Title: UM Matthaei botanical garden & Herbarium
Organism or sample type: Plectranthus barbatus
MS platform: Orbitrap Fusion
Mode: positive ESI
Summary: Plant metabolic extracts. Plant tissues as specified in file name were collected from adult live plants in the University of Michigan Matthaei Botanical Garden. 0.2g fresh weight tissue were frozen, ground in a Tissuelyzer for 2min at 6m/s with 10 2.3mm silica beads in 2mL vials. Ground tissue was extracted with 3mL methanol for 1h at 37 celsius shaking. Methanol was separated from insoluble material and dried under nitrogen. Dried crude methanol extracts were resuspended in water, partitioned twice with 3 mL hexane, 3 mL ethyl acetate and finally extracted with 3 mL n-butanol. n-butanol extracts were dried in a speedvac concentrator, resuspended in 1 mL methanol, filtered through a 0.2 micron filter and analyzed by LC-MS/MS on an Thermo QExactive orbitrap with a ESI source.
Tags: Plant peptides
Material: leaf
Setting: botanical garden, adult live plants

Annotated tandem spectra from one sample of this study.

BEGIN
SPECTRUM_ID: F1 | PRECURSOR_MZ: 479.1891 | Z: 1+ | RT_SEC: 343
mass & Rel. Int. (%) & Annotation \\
245.0628 & 7 & C8H14NaO7+ \\
285.0750 & 8 &  \\
289.0528 & 100 & C9H14NaO9+ \\
303.0765 & 4 &  \\
317.0657 & 29 &  \\
435.2025 & 13 &  \\
479.1898 & 71 & C22H32NaO10+ precursor \\
END
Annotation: Likely formula C22H32O10 ([M+Na]+, ion C22H32NaO10+). (p = 0.95).
Chance of each structure for C22H32O10 [M+Na]+: CC1=CC(=O)CC(C)(C)C1C=CC(C)OC1OC(COC(=O)CC(=O)O)C(O)C(O)C1O (in silico) (0.16) | CC(=O)C=CC1C(C)=CC(OC2OC(COC(=O)CC(=O)O)C(O)C(O)C2O)CC1(C)C (in silico) (0.03) | other (0.81)

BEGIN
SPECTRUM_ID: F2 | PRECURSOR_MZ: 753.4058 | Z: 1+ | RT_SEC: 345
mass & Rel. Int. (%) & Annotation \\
85.0291 & 19 & C4H5O2+ \\
127.0392 & 24 & C6H7O3+ \\
177.1640 & 19 & C13H21+ \\
187.1482 & 38 & C14H19+ \\
189.1629 & 29 &  \\
201.1638 & 49 & C15H21+ \\
203.1791 & 45 & C15H23+ \\
205.1587 & 46 & C14H21O+ \\
221.1536 & 22 & C14H21O2+ \\
247.1688 & 47 & C16H23O2+ \\
405.3148 & 45 & C29H41O+ \\
423.3252 & 54 & C29H43O2+ \\
451.3212 & 55 & C30H43O3+ \\
469.3317 & 100 & C30H45O4+ \\
END
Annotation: Likely formula C39H60O14 ([M+H]+, ion C39H61O14+). (p = 0.97)

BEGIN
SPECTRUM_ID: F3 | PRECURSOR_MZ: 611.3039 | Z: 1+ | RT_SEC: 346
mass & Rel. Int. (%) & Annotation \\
245.0633 & 8 & C8H14NaO7+ \\
275.1978 & 4 &  \\
277.1776 & 6 & C15H26NaO3+ \\
287.0369 & 7 & C9H12NaO9+ \\
289.0530 & 100 & C9H14NaO9+ \\
345.2398 & 47 & C20H34NaO3+ \\
347.2551 & 8 & C20H36NaO3+ \\
363.2528 & 4 &  \\
525.3021 & 3 &  \\
549.3013 & 4 &  \\
567.3138 & 17 & C28H48NaO10+ loss of CO2 \\
593.2924 & 12 & C29H46NaO11+ loss of H2O \\
611.3037 & 85 & C29H48NaO12+ precursor \\
END
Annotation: Likely formula C29H48O12 ([M+Na]+, ion C29H48NaO12+). (p = 0.97)

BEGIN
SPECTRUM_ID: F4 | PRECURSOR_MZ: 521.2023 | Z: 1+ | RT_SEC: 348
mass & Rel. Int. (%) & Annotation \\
189.0547 & 14 & C11H9O3+ \\
207.0653 & 14 & C11H11O4+ \\
279.1378 & 17 & C19H19O2+ \\
281.1178 & 24 & C18H17O3+ \\
297.1486 & 18 & C19H21O3+ \\
307.1329 & 30 & C20H19O3+ \\
310.1200 & 13 & C19H18O4+• \\
325.1434 & 100 & C20H21O4+ \\
341.1383 & 22 & C20H21O5+ \\
343.1541 & 83 & C20H23O5+ \\
383.1496 & 15 & C22H23O6+ \\
467.1711 & 9 & C26H27O8+ loss of 3 H2O \\
485.1795 & 11 & C26H29O9+ loss of 2 H2O \\
503.1915 & 97 & C26H31O10+ loss of H2O \\
END
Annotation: Composition C26H33O11+; not identified further. (p = 1.00)

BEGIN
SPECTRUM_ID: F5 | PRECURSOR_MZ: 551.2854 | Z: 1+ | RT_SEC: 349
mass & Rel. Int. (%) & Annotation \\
85.0290 & 26 & C4H5O2+ \\
95.0859 & 9 & C7H11+ \\
105.0186 & 17 & C3H5O4+ \\
109.0289 & 9 & C6H5O2+ \\
127.0391 & 31 & C6H7O3+ \\
145.0496 & 13 & C6H9O4+ \\
145.1015 & 10 & C11H13+ \\
175.1117 & 13 & C12H15O+ \\
231.0499 & 9 & C9H11O7+ \\
255.2103 & 10 & C19H27+ \\
267.2106 & 50 & C20H27+ \\
273.2217 & 10 & C19H29O+ \\
285.2212 & 87 & C20H29O+ \\
303.2318 & 100 & C20H31O2+ \\
END
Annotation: Likely formula C29H42O10 ([M+H]+, ion C29H43O10+). (p = 0.96)

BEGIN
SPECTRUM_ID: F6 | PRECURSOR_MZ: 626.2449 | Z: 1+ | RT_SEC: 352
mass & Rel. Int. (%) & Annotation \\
85.0290 & 9 & C4H5O2+ \\
105.0189 & 4 &  \\
109.0292 & 5 & C6H5O2+ \\
127.0390 & 15 & C6H7O3+ \\
145.0499 & 8 & C6H9O4+ \\
159.0291 & 4 &  \\
231.0495 & 4 & C9H11O7+ \\
237.0912 & 9 & C16H13O2+ \\
255.1027 & 5 & C16H15O3+ \\
279.1381 & 14 & C19H19O2+ \\
297.1484 & 40 & C19H21O3+ \\
325.1433 & 38 & C20H21O4+ \\
339.1604 & 5 & C21H23O4+ \\
343.1539 & 100 & C20H23O5+ \\
END
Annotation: Likely formula C29H36O14 ([M+NH4]+, ion C29H40NO14+). (p = 0.97)

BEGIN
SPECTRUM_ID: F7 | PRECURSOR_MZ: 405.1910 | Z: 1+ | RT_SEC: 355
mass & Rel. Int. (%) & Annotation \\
217.0859 & 10 & C13H13O3+ \\
239.1066 & 12 & C16H15O2+ \\
241.0858 & 24 & C15H13O3+ \\
259.0967 & 22 & C15H15O4+ \\
267.1381 & 11 & C18H19O2+ \\
281.1536 & 60 & C19H21O2+ \\
285.1489 & 14 & C18H21O3+ \\
291.1382 & 12 & C20H19O2+ \\
299.1643 & 25 & C19H23O3+ \\
309.1483 & 75 & C20H21O3+ loss of C2H8O4 \\
312.1363 & 10 & C19H20O4+• \\
327.1589 & 92 & C20H23O4+ loss of C2H6O3 \\
345.1696 & 100 & C20H25O5+ loss of C2H4O2 \\
405.1908 & 37 & C22H29O7+ precursor \\
END
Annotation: Likely formula C22H28O7 ([M+H]+, ion C22H29O7+). Likely class: Prenol lipids. (p = 0.92).
Chance of each structure for C22H28O7 [M+H]+: C=CCC1=C(O)C2=C(C(=O)C1=O)C1(C)CCC(O)C(C)(C)C1C(OC(C)=O)C2O (0.16) | other (0.84)

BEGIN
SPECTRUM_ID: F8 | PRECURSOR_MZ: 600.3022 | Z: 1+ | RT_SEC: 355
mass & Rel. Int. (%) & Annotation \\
85.0290 & 28 & C4H5O2+ \\
105.0187 & 18 & C3H5O4+ \\
109.0287 & 14 & C6H5O2+ \\
127.0388 & 34 & C6H7O3+ \\
145.0496 & 10 & C6H9O4+ \\
145.1015 & 17 & C11H13+ \\
253.1944 & 22 & C19H25+ \\
271.2052 & 61 & C19H27O+ \\
289.2158 & 18 & C19H29O2+ \\
299.2007 & 94 & C20H27O2+ \\
317.2110 & 100 & C20H29O3+ \\
335.2205 & 20 &  \\
338.0838 & 9 &  \\
400.1209 & 11 &  \\
END
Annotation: Likely formula C29H42O12 ([M+NH4]+, ion C29H46NO12+). (p = 0.98)
